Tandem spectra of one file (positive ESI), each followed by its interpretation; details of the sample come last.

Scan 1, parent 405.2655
369.242;100 C24H33O3+ (2 H2O lost),351.229;73 C24H31O2+ (3 H2O lost),387.252;37 C24H35O4+ (H2O lost),353.245;31,370.242;23,341.249;19 C23H33O2+ (CH2O2 + H2O lost),371.256;19,352.233;18,323.233;17 C23H31O+ (CH6O4 lost),105.067;17
Annotation: Composition C24H37O5+; not identified further. Likely class: Steroids and steroid derivatives. Confidence 1.00. It comes off at 13.9 min.

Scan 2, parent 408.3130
354.277;100 C24H36NO+ (3 H2O lost),337.251;60 C24H33O+ (H9NO3 lost),355.281;23,319.241;18 C24H31+ (H11NO4 lost),372.288;17 C24H38NO2+ (2 H2O lost),338.252;13,105.068;9 C8H9+,100.070;7,119.084;6 C9H11+,373.294;5
Annotation: C24H42NO4+; most likely C24H41NO4 as [M+H]+. No structure assigned. Likely class: Steroids and steroid derivatives. Confidence 0.98. It comes off at 14.4 min.
Structure candidates for C24H41NO4 [M+H]+, most likely first: CC(CCC(N)=O)C1CCC2C3C(O)CC4CC(O)CCC4(C)C3CC(O)C12C, p=20% | CC(CCC(N)=O)C1CCC2C3C(O)C(O)C4CC(O)CCC4(C)C3CCC12C (in silico), p=3% | not listed, p=77%

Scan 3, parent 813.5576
389.268;100 C24H37O4+,353.247;86 C24H33O2+,390.271;61,354.250;51,371.258;37 C24H35O3+,335.235;32 C24H31O+,372.260;23,336.240;18,391.275;12,813.546;10 precursor
Annotation: Composition C48H77O10+; not identified further. Likely class: Steroids and steroid derivatives. Confidence 1.00. It comes off at 15.0 min.

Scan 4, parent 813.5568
389.267;100 C24H37O4+,353.246;94 C24H33O2+,354.249;61,390.271;61,371.258;42 C24H35O3+,335.236;34 C24H31O+,372.261;23,336.238;19,391.273;12,271.169;11 C18H23O2+
Annotation: Composition C48H77O10+; not identified further. Likely class: Steroids and steroid derivatives. Confidence 1.00. It comes off at 15.0 min.
Structure candidates for C24H38O5 [2M+H]+, most likely first: 3-alpha-7-beta-12-keto, CC(CCC(=O)O)C1CCC2C3C(O)CC4CC(O)CCC4(C)C3CC(=O)C12C, p=30% | not listed, p=70%

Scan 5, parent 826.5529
422.288;100 C24H40NO5+,369.242;51 C24H33O3+,405.261;49 C24H37O5+,423.292;47,407.276;33,406.265;22,370.245;21,387.251;18 C24H35O4+,351.229;18 C24H31O2+,353.243;16 C24H33O2+
Annotation: Composition C48H76NO10+; not identified further. Likely class: Steroids and steroid derivatives. Another ion of the same compound would help confirm this. Confidence 0.98. It comes off at 15.3 min.

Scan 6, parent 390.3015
355.261;100 C24H35O2+ (H2O + NH3 lost),309.257;99 C23H33+ (CH7NO3 lost),390.300;43 precursor,373.271;42 C24H37O3+ (NH3 lost),337.254;33 C24H33O+ (2 H2O + NH3 lost),310.260;23,356.263;22,374.275;19,105.071;14 C8H9+,107.083;9
Annotation: Composition C24H40NO3+; not identified further. Likely class: Steroids and steroid derivatives. Confidence 0.99. It comes off at 16.1 min.

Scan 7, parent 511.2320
283.094;100 C12H15N2O6+,136.038;99 C7H6NO2+,265.083;84,127.073;45,102.054;26 C4H8NO2+,108.044;16 C6H6NO+,284.095;16,266.085;13,126.054;9 C6H8NO2+,109.064;9 C7H9O+
Annotation: Composition C24H35N2O10+; not identified further. Likely class: Benzene and substituted derivatives. Confidence 0.95. It comes off at 16.8 min.

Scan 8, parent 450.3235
414.300;100 C26H40NO3+ (2 H2O lost),415.303;28,339.267;15 C24H35O+,107.085;7 C8H11+,321.256;6 C24H33+,105.068;6 C8H9+,432.308;6 C26H42NO4+ (H2O lost),119.084;5 C9H11+,416.305;5,340.271;4
Annotation: Composition C26H44NO5+; not identified further. Likely class: Steroids and steroid derivatives. May be an in-source fragment. Confidence 1.00. It comes off at 16.8 min.

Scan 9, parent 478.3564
442.328;100 C28H44NO3+ (2 H2O lost),443.334;27,460.338;24 C28H46NO4+ (H2O lost),458.326;13,444.325;7,461.341;5,459.332;4,104.069;4 C4H10NO2+,339.267;4,440.308;3
Annotation: C28H48NO5+; most likely C28H47NO5 as [M+H]+. No structure assigned. Likely class: Steroids and steroid derivatives. Confidence 0.93. It comes off at 17.7 min.

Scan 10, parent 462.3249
444.311;100 C27H42NO4+ (H2O lost),428.314;93,426.299;44 C27H40NO3+ (2 H2O lost),445.312;26,355.265;25 C24H35O2+,337.249;20 C24H33O+,398.305;19 C26H40NO2+ (CH2O2 + H2O lost),339.268;17 C24H35O+,411.278;16,427.314;14
Annotation: Composition C27H44NO5+; not identified further. Likely class: Steroids and steroid derivatives. Confidence 1.00. It comes off at 18.4 min.

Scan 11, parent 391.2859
355.263;100 C24H35O2+ (2 H2O lost),309.257;97 C23H33+ (CH6O4 lost),373.274;34 C24H37O3+ (H2O lost),337.253;29 C24H33O+ (3 H2O lost),356.264;24,310.260;23,105.069;19,374.276;13,107.084;12,119.085;9
Annotation: C24H38O4, [M+H]+: 12-Ketolithocholic acid or an isomer (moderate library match). CC(CCC(=O)O)C1CCC2C3CCC4CC(O)CCC4(C)C3CC(=O)C12C. It comes off at 18.7 min.

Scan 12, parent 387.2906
369.279;100 C25H37O2+ (H2O lost),370.280;31,337.251;17 C24H33O+ (CH6O2 lost),319.245;9,387.290;8 precursor,105.069;7 C8H9+,371.284;5,107.082;5,119.084;4 C9H11+,338.254;4
Annotation: Composition C25H39O3+; not identified further. May be an in-source fragment. Confidence 0.98. It comes off at 20.3 min.

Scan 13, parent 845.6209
387.288;100 C25H39O3+,369.278;98 C25H37O2+,370.282;83,388.293;80,406.297;25,405.301;23 C25H41O4+,389.293;18,337.248;14 C24H33O+,371.282;13,828.608;9
Annotation: Composition C50H85O10+; not identified further. Confidence 0.99. It comes off at 20.4 min.
Structure candidates for C25H42O5 [2M+H]+, most likely first: Cholic Acid, Methyl Ester, COC(=O)CCC(C)C1CCC2C3C(O)CC4CC(O)CCC4(C)C3CC(O)C12C, p=20% | COC(=O)CCC(C)C1CCC2C3C(O)CC4(O)CC(O)CCC4(C)C3CCC12C, p=4% | not listed, p=76%

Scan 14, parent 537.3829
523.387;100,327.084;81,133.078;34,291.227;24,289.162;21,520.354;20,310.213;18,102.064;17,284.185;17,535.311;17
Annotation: No annotation. It comes off at 22.5 min.

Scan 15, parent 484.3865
467.356;100 C24H51O8+ (NH3 lost),327.200;46 C14H31O8+,468.357;21,133.085;15 C6H13O3+,484.383;11 precursor,423.331;11 C22H47O7+ (C2H7NO lost),283.170;6,273.239;6,379.302;6 C20H43O6+,328.206;6
Annotation: C24H54NO8+; most likely C24H50O8 as [M+NH4]+. No structure assigned. Likely class: Organooxygen compounds. Confidence 0.99. It comes off at 23.5 min.
Structure candidates for C24H50O8 [M+NH4]+, most likely first: CCCCCCCCCCOCCOCCOCCOCCOCCOCCOCCO, p=49% | CC(C)CCCCCCCOCCOCCOCCOCCOCCOCCOCCO, p=10% | not listed, p=41%

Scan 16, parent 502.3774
359.205;100 C18H31O7+,485.346;60 C27H49O7+ (NH3 lost),291.228;37,360.206;19,486.349;14,335.257;9,315.179;7 C16H27O6+,121.065;7 C8H9O+,292.234;6,133.087;6
Annotation: C27H52NO7+; most likely C27H48O7 as [M+NH4]+. No structure assigned. Confidence 0.95. It comes off at 25.6 min.
Structure candidates for C27H48O7 [M+NH4]+, most likely first: CCCCCCC(C)(C)c1ccc(OCCOCCOCCOCCOCCOCCO)cc1, p=16% | CCCCCCCCCc1ccc(OCCOCCOCCOCCOCCOCCO)cc1, p=4% | not listed, p=80%

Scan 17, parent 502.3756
359.205;100 C18H31O7+,485.344;58 C27H49O7+ (NH3 lost),291.230;43,133.085;19,360.207;18,121.063;17 C8H9O+,486.348;14,335.256;12,315.180;8 C16H27O6+,292.233;7
Annotation: C27H52NO7+; most likely C27H48O7 as [M+NH4]+. No structure assigned. Confidence 0.95. It comes off at 25.9 min.
Structure candidates for C27H48O7 [M+NH4]+, most likely first: CCCCCCC(C)(C)c1ccc(OCCOCCOCCOCCOCCOCCO)cc1, p=16% | CCCCCCCCCc1ccc(OCCOCCOCCOCCOCCOCCO)cc1, p=4% | not listed, p=80%

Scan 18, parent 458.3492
315.179;100 C16H27O6+,441.318;26 C25H45O6+ (NH3 lost),291.230;20,316.183;14,121.063;12 C8H9O+,133.085;9,442.322;7,292.235;4,271.152;3,335.256;3
Annotation: C25H48NO6+; most likely C25H44O6 as [M+NH4]+. No structure assigned. Confidence 0.93. It comes off at 25.9 min.
Structure candidates for C25H44O6 [M+NH4]+, most likely first: CCCCCCC(C)(C)c1ccc(OCCOCCOCCOCCOCCO)cc1, p=26% | CCCCCCCCCc1ccc(OCCOCCOCCOCCOCCO)cc1, p=11% | CCCCCC(C)(CC)c1ccc(OCCOCCOCCOCCOCCO)cc1, p=4% | not listed, p=59%

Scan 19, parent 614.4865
614.479;100 precursor,597.454;73 C31H65O10+ (NH3 lost),415.251;53 C18H39O10+,598.455;32,612.460;26,595.439;22,133.085;14 C6H13O3+,416.255;12,596.440;12,315.291;7
Annotation: Composition C31H68NO10+; not identified further. Likely class: Organooxygen compounds. Confidence 0.98. It comes off at 26.0 min.

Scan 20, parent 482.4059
465.376;100 C25H53O7+ (NH3 lost),283.175;84 C12H27O7+,466.381;23,133.084;23,284.179;10,315.289;8,482.399;7,463.361;6,421.348;5 C23H49O6+ (C2H7NO lost),467.381;3
Annotation: C25H56NO7+; most likely C25H52O7 as [M+NH4]+. No structure assigned. Confidence 0.94. It comes off at 26.5 min.
Structure candidates for C25H52O7 [M+NH4]+, most likely first: CCCCCCCCCCCCCOCCOCCOCCOCCOCCOCCO, p=30% | CCCCCCCCCCCC(C)OCCOCCOCCOCCOCCOCCO (in silico), p=6% | CCCCCCC(CCCCC)COCCOCCOCCOCCOCCOCCO, p=3% | not listed, p=61%

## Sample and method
Organism: Streptomyces
Instrument: micrOTOF-Q II
Study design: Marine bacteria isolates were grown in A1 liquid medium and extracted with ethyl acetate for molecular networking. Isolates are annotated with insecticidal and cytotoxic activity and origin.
Method: C18 reverse phase, ESI positive, micrOTOF-Q II
Extract: ethyl acetate
Medium: A1 liquid medium
Insecticidal activity class: A
Material: bacterial culture extract
Data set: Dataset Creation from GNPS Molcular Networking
Tags: Marine, Bacteria
